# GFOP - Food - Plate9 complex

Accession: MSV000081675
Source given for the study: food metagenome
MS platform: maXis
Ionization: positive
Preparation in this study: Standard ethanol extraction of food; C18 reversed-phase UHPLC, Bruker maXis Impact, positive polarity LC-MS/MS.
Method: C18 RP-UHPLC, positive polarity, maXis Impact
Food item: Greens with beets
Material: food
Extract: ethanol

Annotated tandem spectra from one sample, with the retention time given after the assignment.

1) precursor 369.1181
strong (>30%): 147.044 [C9H7O2+] 175.039 [C10H7O3+] 207.066 [C11H11O4+]
medium (5-30%): 119.050 [C8H7O+] 157.041 176.040 177.053 179.069 208.069
weak (<5%): 91.056 145.027 148.048
What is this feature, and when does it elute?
Ion formula C17H21O9+; adduct and structure open. Likely class: Cinnamic acids and derivatives. Retention time: 3.36 min.

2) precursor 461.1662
strong (>30%): 177.055 [C10H9O3+]
medium (5-30%): 145.029 [C9H5O2+] 178.058 321.096
Which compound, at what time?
Likely formula C20H28O12 ([M+H]+, ion C20H29O12+). Retention time: 3.27 min.
Chance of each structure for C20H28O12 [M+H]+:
- COc1cc(C=CC(=O)OCC2OC(OCC(O)C(O)CO)C(O)C(O)C2O)ccc1O (in silico) 0.23
- other 0.77

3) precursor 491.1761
strong (>30%): 175.039 [C10H7O3+] 207.065 [C11H11O4+]
medium (5-30%): 147.044 [C9H7O2+] 208.069 351.108
weak (<5%): 176.042
Identity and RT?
Likely formula C21H30O13 ([M+H]+, ion C21H31O13+). Retention time: 3.37 min.
Chance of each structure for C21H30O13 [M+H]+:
- COc1cc(C=CC(=O)OCC2OC(OCC(O)C(O)CO)C(O)C(O)C2O)cc(OC)c1O (in silico) 0.20
- other 0.80

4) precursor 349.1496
strong (>30%): 85.029 [C4H5O2+] 103.041 109.029 [C6H5O2+] 127.039 [C6H7O3+]
medium (5-30%): 81.035 99.044 [C5H7O2+] 128.047 145.050 [C6H9O4+] 187.061 [C8H11O5+]
weak (<5%): 69.032 145.030 [C9H5O2+]
What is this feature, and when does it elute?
Ion formula C15H25O9+; adduct and structure open. Retention time: 2.74 min.
Chance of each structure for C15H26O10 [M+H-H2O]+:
- CC(C)OC1OC(COC(=O)CC(C)(O)CC(=O)O)C(O)C(O)C1O 0.30
- CC(C)OC1OC(CO)C(OC(=O)CC(C)(O)CC(=O)O)C(O)C1O 0.07
- other 0.63

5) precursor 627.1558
strong (>30%): 303.050 [C15H11O7+]
medium (5-30%): 304.053 624.033
What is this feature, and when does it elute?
Ion formula C27H31O17+; adduct and structure open. Likely class: Flavonoids. Retention time: 3.58 min.
Chance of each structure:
- Delphinidin 3,5-diglucoside, OCC1OC(Oc2cc3c(OC4OC(CO)C(O)C(O)C4O)cc(O)cc3[o+]c2-c2cc(O)c(O)c(O)c2)C(O)C(O)C1O as [M]+ 0.18
- q-Gal-glu, O=c1c(OC2OC(CO)C(O)C(O)C2O)c(-c2ccc(O)c(O)c2)oc2cc(OC3OC(CO)C(O)C(O)C3O)cc(O)c12 as [M+H]+ 0.08
- other 0.74

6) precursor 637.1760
strong (>30%): 355.082 [C19H15O7+] 475.123 [C23H23O11+]
medium (5-30%): 313.071 [C17H13O6+] 356.085 397.093 [C21H17O8+] 415.102 [C21H19O9+] 457.113 [C23H21O10+] 476.127
weak (<5%): 283.061 [C16H11O5+] 367.082 [C20H15O7+] 477.131
What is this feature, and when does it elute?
Likely formula C29H32O16 ([M+H]+, ion C29H33O16+). Likely class: Flavonoids. Retention time: 3.77 min.

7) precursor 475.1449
strong (>30%): 175.039 [C10H7O3+] 207.065 [C11H11O4+]
medium (5-30%): 147.044 [C9H7O2+] 176.043 177.055 [C10H9O3+] 208.069
Identity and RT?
Ion formula C20H27O13+; adduct and structure open. Likely class: Organooxygen compounds. Retention time: 3.53 min.

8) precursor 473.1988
strong (>30%): 311.147 [C14H24NaO6+] 473.200 [C20H34NaO11+ (precursor)]
medium (5-30%): 203.052 249.146 [C13H22NaO3+] 312.150 411.198
weak (<5%): 177.055 [C10H9O3+] 195.027 [C7H8NaO5+] 204.055 250.153 293.137 [C14H22NaO5+] 297.073 313.072 413.180 [C18H30NaO9+] 415.102
What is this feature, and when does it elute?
Likely formula C20H34O11 ([M+Na]+, ion C20H34NaO11+). Retention time: 3.78 min.

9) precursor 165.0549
strong (>30%): 91.055 [C7H7+] 95.050 [C6H7O+] 105.045 119.050 [C8H7O+] 123.044 [C7H7O2+] 149.048
medium (5-30%): 77.040 [C6H5+] 103.056 107.049 118.065 120.055 121.063 133.077 137.060 [C8H9O2+] 146.060 147.043 147.068 150.049 163.062
weak (<5%): 106.048 109.065 [C7H9O+] 117.059 145.077
Identity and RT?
Ion formula C9H9O3+; adduct and structure open. Retention time: 0.38 min.

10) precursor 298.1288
strong (>30%): 120.082 [C8H10N+] 131.057 132.081 [C9H10N+] 234.113 [C13H16NO3+]
medium (5-30%): 87.032 91.055 [C7H7+] 103.055 [C8H7+] 105.071 [C8H9+] 110.059 115.052 130.067 133.066 [C9H9O+] 134.097 [C9H12N+] 137.059 138.055 [C7H8NO2+] 144.079 146.099 156.083 162.092 [C10H12NO+] 166.087 [C9H12NO2+] 174.091 [C11H12NO+] 198.093 [C13H12NO+] 216.102 [C13H14NO2+] 234.074 235.114 252.122 262.105 280.118 [C14H18NO5+]
Annotation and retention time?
Likely formula C14H19NO6 ([M+H]+, ion C14H20NO6+). Likely class: Carboxylic acids and derivatives. Retention time: 0.58 min.
Chance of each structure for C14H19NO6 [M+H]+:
- O=C(O)C(Cc1ccccc1)NCC1(O)OCC(O)C1O 0.28
- O=CC(NC(Cc1ccccc1)C(=O)O)C(O)C(O)CO (in silico) 0.05
- O=C(O)C(Cc1ccccc1)N=CC(O)C(O)C(O)CO (in silico) 0.03
- other 0.64

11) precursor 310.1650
strong (>30%): 251.092 [C13H15O5+ (*CCOC(=O)C=Cc1cc(OC)c(O)c(OC)c1)]
medium (5-30%): 119.050 [C8H7O+] 147.044 [C9H7O2+ coumaroyl acylium] 175.039 207.065 [C11H11O4+ (*C(=O)C=Cc1cc(OC)c(O)c(OC)c1)] 252.095
Annotation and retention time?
Level 2: Sinapine | C16H24NO5 | [M]+ | COc1cc(C=CC(=O)OCC[N+](C)(C)C)cc(OC)c1O. Compound class: Cinnamic acids and derivatives. Retention time: 3.12 min.

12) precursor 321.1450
strong (>30%): 136.077 [C8H10NO+] 164.071 [C9H10NO2+]
medium (5-30%): 122.060 [C7H8NO+] 165.072 182.082 [C9H12NO3+] 303.047
weak (<5%): 133.065 [C9H9O+] 137.079 313.073
Which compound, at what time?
Ion formula C16H21N2O5+; adduct and structure open. Retention time: 3.62 min.

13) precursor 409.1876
strong (>30%): 188.071 [C11H10NO2+]
medium (5-30%): 146.061 [C9H8NO+] 189.074 205.098 [C11H13N2O2+]
weak (<5%): 159.093 [C10H11N2+]
Which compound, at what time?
Ion formula C22H25N4O4+; adduct and structure open. Likely class: Indoles and derivatives. Retention time: 0.81 min.
Chance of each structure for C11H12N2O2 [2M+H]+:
- Tryptophan, NC(Cc1c[nH]c2ccccc12)C(=O)O 0.30
- other 0.70

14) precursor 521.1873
strong (>30%): 207.066 [C11H11O4+]
medium (5-30%): 147.045 [C9H7O2+] 175.040 [C10H7O3+] 208.068 219.101 351.106
weak (<5%): 177.055 [C10H9O3+] 369.119 [C17H21O9+]
Which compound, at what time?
Likely formula C22H32O14 ([M+H]+, ion C22H33O14+). Likely class: Fatty Acyls. Retention time: 3.31 min.
Chance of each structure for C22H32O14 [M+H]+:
- COc1cc(C=CC(=O)OCC2OC(OCC(O)C(O)C(O)CO)C(O)C(O)C2O)cc(OC)c1O (in silico) 0.21
- other 0.79

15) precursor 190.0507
strong (>30%): 162.055 [C9H8NO2+]
medium (5-30%): 89.041 116.049 [C8H6N+] 118.064 144.045 [C9H6NO+] 163.060
What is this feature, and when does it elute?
Level 2: Kynurenic acid | C10H7NO3 | [M+H]+ | O=C(O)c1cc(=O)c2ccccc2[nH]1 Alternative with the same formula: 1-oxo-1,2-dihydroisoquinoline-3-carboxylic acid (O=C(O)c1cc2ccccc2c(=O)[nH]1). (Organoheterocyclic compounds > Quinolines and derivatives). Retention time: 1.18 min.
